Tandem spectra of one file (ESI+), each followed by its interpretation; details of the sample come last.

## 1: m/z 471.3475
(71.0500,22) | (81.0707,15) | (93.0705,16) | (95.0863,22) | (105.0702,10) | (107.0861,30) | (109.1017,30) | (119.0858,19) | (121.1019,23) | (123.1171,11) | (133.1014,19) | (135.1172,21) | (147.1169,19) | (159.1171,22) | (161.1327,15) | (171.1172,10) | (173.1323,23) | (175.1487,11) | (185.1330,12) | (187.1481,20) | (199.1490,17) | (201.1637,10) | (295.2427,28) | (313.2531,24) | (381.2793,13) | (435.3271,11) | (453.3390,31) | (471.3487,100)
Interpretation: Composition C30H47O4+; not identified further. Observed at 3.9 min.
Assigned peaks: 71.0500 C4H7O+ | 81.0707 C6H9+ | 93.0705 C7H9+ | 95.0863 C7H11+ | 105.0702 C8H9+ | 107.0861 C8H11+ | 109.1017 C8H13+ | 119.0858 C9H11+ | 121.1019 C9H13+ | 123.1171 C9H15+ | 135.1172 C10H15+ | 147.1169 C11H15+ | 159.1171 C12H15+ | 161.1327 C12H17+ | 171.1172 C13H15+ | 173.1323 C13H17+ | 175.1487 C13H19+ | 185.1330 C14H17+ | 187.1481 C14H19+ | 199.1490 C15H19+ | 201.1637 C15H21+ | 295.2427 C22H31+ | 313.2531 C22H33O+ | 381.2793 C26H37O2+ (loss of C4H10O2) | 435.3271 C30H43O2+ (loss of 2 H2O) | 453.3390 C30H45O3+ (loss of H2O) | 471.3487 C30H47O4+ precursor

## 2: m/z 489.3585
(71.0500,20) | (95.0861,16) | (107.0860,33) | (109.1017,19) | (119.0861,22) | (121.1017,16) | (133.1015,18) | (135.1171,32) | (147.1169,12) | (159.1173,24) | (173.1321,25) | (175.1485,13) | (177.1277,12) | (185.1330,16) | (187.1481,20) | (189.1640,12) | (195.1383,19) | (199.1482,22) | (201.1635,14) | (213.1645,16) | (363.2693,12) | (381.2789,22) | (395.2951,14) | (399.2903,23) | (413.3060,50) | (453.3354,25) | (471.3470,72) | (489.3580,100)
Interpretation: Composition C30H49O5+; not identified further. Observed at 3.9 min.
Assigned peaks: 71.0500 C4H7O+ | 95.0861 C7H11+ | 107.0860 C8H11+ | 109.1017 C8H13+ | 119.0861 C9H11+ | 121.1017 C9H13+ | 135.1171 C10H15+ | 147.1169 C11H15+ | 159.1173 C12H15+ | 173.1321 C13H17+ | 175.1485 C13H19+ | 177.1277 C12H17O+ | 185.1330 C14H17+ | 187.1481 C14H19+ | 189.1640 C14H21+ | 195.1383 C12H19O2+ | 199.1482 C15H19+ | 201.1635 C15H21+ | 213.1645 C16H21+ | 395.2951 C27H39O2+ (loss of C3H10O3) | 399.2903 C26H39O3+ (loss of C4H10O2) | 413.3060 C27H41O3+ (loss of C3H8O2) | 471.3470 C30H47O4+ (loss of H2O) | 489.3580 C30H49O5+ precursor

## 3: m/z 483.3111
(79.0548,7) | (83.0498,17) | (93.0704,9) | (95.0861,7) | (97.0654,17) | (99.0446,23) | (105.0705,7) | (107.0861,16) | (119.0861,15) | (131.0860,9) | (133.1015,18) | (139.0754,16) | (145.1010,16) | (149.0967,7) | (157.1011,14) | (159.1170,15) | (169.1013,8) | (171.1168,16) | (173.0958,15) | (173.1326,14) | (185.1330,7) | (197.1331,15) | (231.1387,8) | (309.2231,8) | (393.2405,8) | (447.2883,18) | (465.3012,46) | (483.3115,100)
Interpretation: Composition C30H43O5+; not identified further. Observed at 3.9 min.
Assigned peaks: 79.0548 C6H7+ | 83.0498 C5H7O+ | 93.0704 C7H9+ | 95.0861 C7H11+ | 97.0654 C6H9O+ | 99.0446 C5H7O2+ | 105.0705 C8H9+ | 107.0861 C8H11+ | 119.0861 C9H11+ | 131.0860 C10H11+ | 139.0754 C8H11O2+ | 145.1010 C11H13+ | 149.0967 C10H13O+ | 157.1011 C12H13+ | 159.1170 C12H15+ | 169.1013 C13H13+ | 171.1168 C13H15+ | 173.0958 C12H13O+ | 173.1326 C13H17+ | 185.1330 C14H17+ | 197.1331 C15H17+ | 231.1387 C15H19O2+ | 309.2231 C22H29O+ | 465.3012 C30H41O4+ (loss of H2O) | 483.3115 C30H43O5+ precursor

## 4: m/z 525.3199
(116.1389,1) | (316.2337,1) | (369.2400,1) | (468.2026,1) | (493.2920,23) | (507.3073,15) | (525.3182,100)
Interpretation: Composition C30H46NaO6+; not identified further. Observed at 3.9 min.
Assigned peaks: 369.2400 C22H34NaO3+ | 493.2920 C29H42NaO5+ (loss of CH4O) | 525.3182 C30H46NaO6+ precursor

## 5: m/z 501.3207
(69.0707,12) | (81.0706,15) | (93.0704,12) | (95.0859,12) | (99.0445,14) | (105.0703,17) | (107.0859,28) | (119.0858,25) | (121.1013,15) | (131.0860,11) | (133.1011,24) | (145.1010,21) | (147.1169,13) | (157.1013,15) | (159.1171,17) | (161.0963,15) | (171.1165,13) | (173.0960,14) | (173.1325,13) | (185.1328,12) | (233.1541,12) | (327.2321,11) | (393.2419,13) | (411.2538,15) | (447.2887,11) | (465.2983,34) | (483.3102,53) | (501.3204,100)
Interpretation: Composition C30H45O6+; not identified further. Observed at 3.9 min.
Assigned peaks: 69.0707 C5H9+ | 81.0706 C6H9+ | 93.0704 C7H9+ | 95.0859 C7H11+ | 99.0445 C5H7O2+ | 105.0703 C8H9+ | 107.0859 C8H11+ | 119.0858 C9H11+ | 121.1013 C9H13+ | 131.0860 C10H11+ | 145.1010 C11H13+ | 147.1169 C11H15+ | 157.1013 C12H13+ | 159.1171 C12H15+ | 161.0963 C11H13O+ | 171.1165 C13H15+ | 173.0960 C12H13O+ | 173.1325 C13H17+ | 185.1328 C14H17+ | 233.1541 C15H21O2+ | 327.2321 C22H31O2+ | 411.2538 C26H35O4+ (loss of C4H10O2) | 483.3102 C30H43O5+ (loss of H2O) | 501.3204 C30H45O6+ precursor

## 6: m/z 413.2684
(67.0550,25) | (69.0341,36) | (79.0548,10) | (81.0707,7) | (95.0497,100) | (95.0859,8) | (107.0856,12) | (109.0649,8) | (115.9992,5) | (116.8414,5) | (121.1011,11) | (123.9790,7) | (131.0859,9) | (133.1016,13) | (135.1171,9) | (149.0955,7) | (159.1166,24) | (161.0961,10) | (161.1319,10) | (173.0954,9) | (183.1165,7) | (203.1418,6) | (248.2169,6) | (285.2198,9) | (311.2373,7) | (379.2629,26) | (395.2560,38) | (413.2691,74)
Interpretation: Composition C26H37O4+; not identified further. Observed at 3.9 min.
Assigned peaks: 67.0550 C5H7+ | 69.0341 C4H5O+ | 79.0548 C6H7+ | 81.0707 C6H9+ | 95.0497 C6H7O+ | 95.0859 C7H11+ | 107.0856 C8H11+ | 109.0649 C7H9O+ | 121.1011 C9H13+ | 131.0859 C10H11+ | 135.1171 C10H15+ | 159.1166 C12H15+ | 161.0961 C11H13O+ | 183.1165 C14H15+ | 311.2373 C22H31O+ | 413.2691 C26H37O4+ precursor

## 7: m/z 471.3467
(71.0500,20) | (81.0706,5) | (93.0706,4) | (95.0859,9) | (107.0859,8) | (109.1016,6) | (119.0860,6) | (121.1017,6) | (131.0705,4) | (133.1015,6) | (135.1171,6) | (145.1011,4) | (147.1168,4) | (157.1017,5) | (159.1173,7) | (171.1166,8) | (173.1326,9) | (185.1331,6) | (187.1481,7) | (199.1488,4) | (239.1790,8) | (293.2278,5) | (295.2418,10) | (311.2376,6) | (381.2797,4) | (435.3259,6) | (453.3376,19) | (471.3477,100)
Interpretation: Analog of Dehydroeburicoic acid (C=C(CCC(C(=O)O)C1CCC2(C)C3=CCC4C(C)(CCC(O)C4(C)C)C3=CCC12C)C(C)C); mass difference +1.9793, +O -CH2. Likely C30H46O4, observed as [M+H]+. The scaffold is a hypothesis. Co-elutes with scan 2, which gives this ion as a fragment: possibly formed in the source. Observed at 3.9 min.
Assigned peaks: 71.0500 C4H7O+ | 81.0706 C6H9+ | 93.0706 C7H9+ | 95.0859 C7H11+ | 107.0859 C8H11+ | 109.1016 C8H13+ | 119.0860 C9H11+ | 121.1017 C9H13+ | 135.1171 C10H15+ | 145.1011 C11H13+ | 147.1168 C11H15+ | 157.1017 C12H13+ | 159.1173 C12H15+ | 171.1166 C13H15+ | 173.1326 C13H17+ | 185.1331 C14H17+ | 187.1481 C14H19+ | 199.1488 C15H19+ | 293.2278 C22H29+ | 295.2418 C22H31+ | 311.2376 C22H31O+ | 453.3376 C30H45O3+ (loss of H2O) | 471.3477 C30H47O4+ precursor

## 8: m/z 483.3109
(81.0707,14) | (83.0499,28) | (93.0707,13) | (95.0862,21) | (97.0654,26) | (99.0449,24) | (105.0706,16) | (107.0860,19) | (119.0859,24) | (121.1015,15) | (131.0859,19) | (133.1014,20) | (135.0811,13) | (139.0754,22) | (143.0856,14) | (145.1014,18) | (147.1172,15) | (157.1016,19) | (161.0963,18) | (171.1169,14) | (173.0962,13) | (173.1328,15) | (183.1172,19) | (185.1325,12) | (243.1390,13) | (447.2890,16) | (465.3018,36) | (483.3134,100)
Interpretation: Composition C30H43O5+; not identified further. May be an in-source fragment of scan 5. Observed at 4.0 min.
Assigned peaks: 81.0707 C6H9+ | 83.0499 C5H7O+ | 93.0707 C7H9+ | 95.0862 C7H11+ | 97.0654 C6H9O+ | 99.0449 C5H7O2+ | 105.0706 C8H9+ | 107.0860 C8H11+ | 119.0859 C9H11+ | 121.1015 C9H13+ | 131.0859 C10H11+ | 135.0811 C9H11O+ | 139.0754 C8H11O2+ | 143.0856 C11H11+ | 145.1014 C11H13+ | 147.1172 C11H15+ | 157.1016 C12H13+ | 161.0963 C11H13O+ | 171.1169 C13H15+ | 173.0962 C12H13O+ | 173.1328 C13H17+ | 183.1172 C14H15+ | 185.1325 C14H17+ | 243.1390 C16H19O2+ | 447.2890 C30H39O3+ (loss of 2 H2O) | 465.3018 C30H41O4+ (loss of H2O) | 483.3134 C30H43O5+ precursor

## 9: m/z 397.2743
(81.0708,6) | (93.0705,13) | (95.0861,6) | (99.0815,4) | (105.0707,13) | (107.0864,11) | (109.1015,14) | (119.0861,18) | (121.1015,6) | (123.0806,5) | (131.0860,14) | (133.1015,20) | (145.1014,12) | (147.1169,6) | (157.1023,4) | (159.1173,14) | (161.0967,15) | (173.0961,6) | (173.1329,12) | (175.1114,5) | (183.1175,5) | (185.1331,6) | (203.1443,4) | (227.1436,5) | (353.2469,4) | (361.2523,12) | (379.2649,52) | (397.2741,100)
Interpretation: Composition C26H37O3+; not identified further. Observed at 4.0 min.
Assigned peaks: 81.0708 C6H9+ | 93.0705 C7H9+ | 95.0861 C7H11+ | 99.0815 C6H11O+ | 105.0707 C8H9+ | 107.0864 C8H11+ | 109.1015 C8H13+ | 119.0861 C9H11+ | 121.1015 C9H13+ | 123.0806 C8H11O+ | 131.0860 C10H11+ | 145.1014 C11H13+ | 147.1169 C11H15+ | 157.1023 C12H13+ | 159.1173 C12H15+ | 161.0967 C11H13O+ | 173.0961 C12H13O+ | 173.1329 C13H17+ | 175.1114 C12H15O+ | 183.1175 C14H15+ | 185.1331 C14H17+ | 203.1443 C14H19O+ | 227.1436 C16H19O+ | 361.2523 C26H33O+ (loss of 2 H2O) | 379.2649 C26H35O2+ (loss of H2O) | 397.2741 C26H37O3+ precursor

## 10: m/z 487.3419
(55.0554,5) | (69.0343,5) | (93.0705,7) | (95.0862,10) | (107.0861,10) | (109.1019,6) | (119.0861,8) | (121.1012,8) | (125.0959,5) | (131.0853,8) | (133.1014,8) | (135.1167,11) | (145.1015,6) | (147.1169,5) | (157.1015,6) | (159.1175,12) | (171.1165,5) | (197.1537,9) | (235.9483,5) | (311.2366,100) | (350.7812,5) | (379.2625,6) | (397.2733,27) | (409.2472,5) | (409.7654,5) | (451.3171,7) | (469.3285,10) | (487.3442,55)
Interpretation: Composition C30H47O5+; not identified further. Observed at 4.0 min.
Assigned peaks: 55.0554 C4H7+ | 69.0343 C4H5O+ | 93.0705 C7H9+ | 95.0862 C7H11+ | 107.0861 C8H11+ | 109.1019 C8H13+ | 119.0861 C9H11+ | 121.1012 C9H13+ | 125.0959 C8H13O+ | 131.0853 C10H11+ | 135.1167 C10H15+ | 145.1015 C11H13+ | 147.1169 C11H15+ | 157.1015 C12H13+ | 159.1175 C12H15+ | 171.1165 C13H15+ | 197.1537 C12H21O2+ | 311.2366 C22H31O+ | 397.2733 C26H37O3+ (loss of C4H10O2) | 487.3442 C30H47O5+ precursor

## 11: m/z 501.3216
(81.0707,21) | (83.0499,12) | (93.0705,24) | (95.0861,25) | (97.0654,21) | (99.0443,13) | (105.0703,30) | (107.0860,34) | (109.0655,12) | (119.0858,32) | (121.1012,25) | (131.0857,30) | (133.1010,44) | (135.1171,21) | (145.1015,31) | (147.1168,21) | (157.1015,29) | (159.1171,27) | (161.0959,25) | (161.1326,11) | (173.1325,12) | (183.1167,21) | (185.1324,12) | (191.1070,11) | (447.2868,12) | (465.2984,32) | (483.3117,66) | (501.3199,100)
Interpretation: Composition C30H45O6+; not identified further. Observed at 4.0 min.
Assigned peaks: 81.0707 C6H9+ | 83.0499 C5H7O+ | 93.0705 C7H9+ | 95.0861 C7H11+ | 97.0654 C6H9O+ | 99.0443 C5H7O2+ | 105.0703 C8H9+ | 107.0860 C8H11+ | 109.0655 C7H9O+ | 119.0858 C9H11+ | 121.1012 C9H13+ | 131.0857 C10H11+ | 135.1171 C10H15+ | 145.1015 C11H13+ | 147.1168 C11H15+ | 157.1015 C12H13+ | 159.1171 C12H15+ | 161.0959 C11H13O+ | 161.1326 C12H17+ | 173.1325 C13H17+ | 183.1167 C14H15+ | 185.1324 C14H17+ | 191.1070 C12H15O2+ | 483.3117 C30H43O5+ (loss of H2O) | 501.3199 C30H45O6+ precursor

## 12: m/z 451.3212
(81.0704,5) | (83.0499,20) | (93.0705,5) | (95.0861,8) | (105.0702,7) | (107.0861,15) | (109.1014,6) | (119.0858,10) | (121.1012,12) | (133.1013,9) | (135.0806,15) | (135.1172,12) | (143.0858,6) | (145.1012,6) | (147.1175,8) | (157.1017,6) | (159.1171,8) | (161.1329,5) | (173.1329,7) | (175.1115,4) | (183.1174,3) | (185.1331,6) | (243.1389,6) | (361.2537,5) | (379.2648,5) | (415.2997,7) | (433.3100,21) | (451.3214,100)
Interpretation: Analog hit: enoxolone | CC1(C(=O)O)CCC2(C)CCC3(C)C(=CC(=O)C4C5(C)CCC(O)C(C)(C)C5CCC43C)C2C1 | [M+H-H2O]+ | delta -2.0157 | -H2. That gives C30H43O3+. The formula is firmer than the structure. Observed at 4.0 min.
Assigned peaks: 81.0704 C6H9+ | 93.0705 C7H9+ | 95.0861 C7H11+ | 105.0702 C8H9+ | 107.0861 C8H11+ | 109.1014 C8H13+ | 119.0858 C9H11+ | 121.1012 C9H13+ | 135.0806 C9H11O+ | 135.1172 C10H15+ | 143.0858 C11H11+ | 145.1012 C11H13+ | 147.1175 C11H15+ | 157.1017 C12H13+ | 159.1171 C12H15+ | 161.1329 C12H17+ | 173.1329 C13H17+ | 175.1115 C12H15O+ | 183.1174 C14H15+ | 185.1331 C14H17+ | 433.3100 C30H41O2+ (loss of H2O) | 451.3214 C30H43O3+ precursor

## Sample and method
Species: Aglaia simplicifolia
Acquired on: Q Exactive
Extract: ethyl acetate (100%)
Material: leaves
Method: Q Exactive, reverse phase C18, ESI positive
Project: sdiv ecometabolomics toydataset
Keywords: ecometabolomics
Repository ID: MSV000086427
